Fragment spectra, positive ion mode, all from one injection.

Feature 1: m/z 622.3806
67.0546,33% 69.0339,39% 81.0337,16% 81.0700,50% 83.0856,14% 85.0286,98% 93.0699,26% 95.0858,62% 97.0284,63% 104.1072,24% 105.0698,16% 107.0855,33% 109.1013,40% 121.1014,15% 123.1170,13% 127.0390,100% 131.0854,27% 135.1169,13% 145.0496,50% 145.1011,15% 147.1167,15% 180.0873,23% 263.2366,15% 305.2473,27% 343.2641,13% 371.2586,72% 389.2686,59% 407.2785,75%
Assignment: Composition C30H56NO12+; not identified further. (p = 1.00). RT 6.1 min.
Assigned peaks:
  305.2473 C20H33O2+
  263.2366 C18H31O+
  180.0873 C6H14NO5+
  147.1167 C11H15+
  145.1011 C11H13+
  145.0496 C6H9O4+
  135.1169 C10H15+
  131.0854 C10H11+
  127.0390 C6H7O3+
  123.1170 C9H15+
  121.1014 C9H13+
  109.1013 C8H13+
  107.0855 C8H11+
  105.0698 C8H9+
  97.0284 C5H5O2+
  95.0858 C7H11+
  93.0699 C7H9+
  85.0286 C4H5O2+
  83.0856 C6H11+
  81.0700 C6H9+
  81.0337 C5H5O+
  69.0339 C4H5O+
  67.0546 C5H7+

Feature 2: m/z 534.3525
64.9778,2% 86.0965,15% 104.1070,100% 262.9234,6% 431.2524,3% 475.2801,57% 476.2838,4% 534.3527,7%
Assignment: Likely formula C25H54NO7P ([M+Na]+, ion C25H54NNaO7P+). (p = 0.98). RT 6.1 min.
Assigned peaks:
  534.3527 precursor
  475.2801 C22H45NaO7P+ loss of C3H9N
  104.1070 C5H14NO+
  86.0965 C5H12N+
Possible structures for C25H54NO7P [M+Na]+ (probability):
  1-O-(2-methoxyhexadecyl)-glycerol-3-phosphocholine, CCCCCCCCCCCCCCC(COCC(O)COP(=O)([O-])OCC[N+](C)(C)C)OC, p=0.30
  CCCCCCCCCCCCCCCC(C)(O)OCC(O)COP(=O)([O-])OCC[N+](C)(C)C, p=0.06
  CCCCCCCCCCCCCCC(O)COCC(COP(=O)([O-])OCC[N+](C)(C)C)OC, p=0.06
  none of these, p=0.58

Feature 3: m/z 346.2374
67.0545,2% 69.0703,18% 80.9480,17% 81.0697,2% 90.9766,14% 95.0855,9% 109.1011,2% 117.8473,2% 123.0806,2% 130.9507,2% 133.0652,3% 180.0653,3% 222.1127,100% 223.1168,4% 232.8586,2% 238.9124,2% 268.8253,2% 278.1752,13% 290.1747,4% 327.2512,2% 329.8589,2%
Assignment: Composition C21H32NO3+; not identified further. (p = 0.96). RT 6.2 min.
Assigned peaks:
  290.1747 C17H24NO3+ loss of C4H8
  278.1752 C16H24NO3+ loss of C5H8
  222.1127 C12H16NO3+
  95.0855 C7H11+
  69.0703 C5H9+
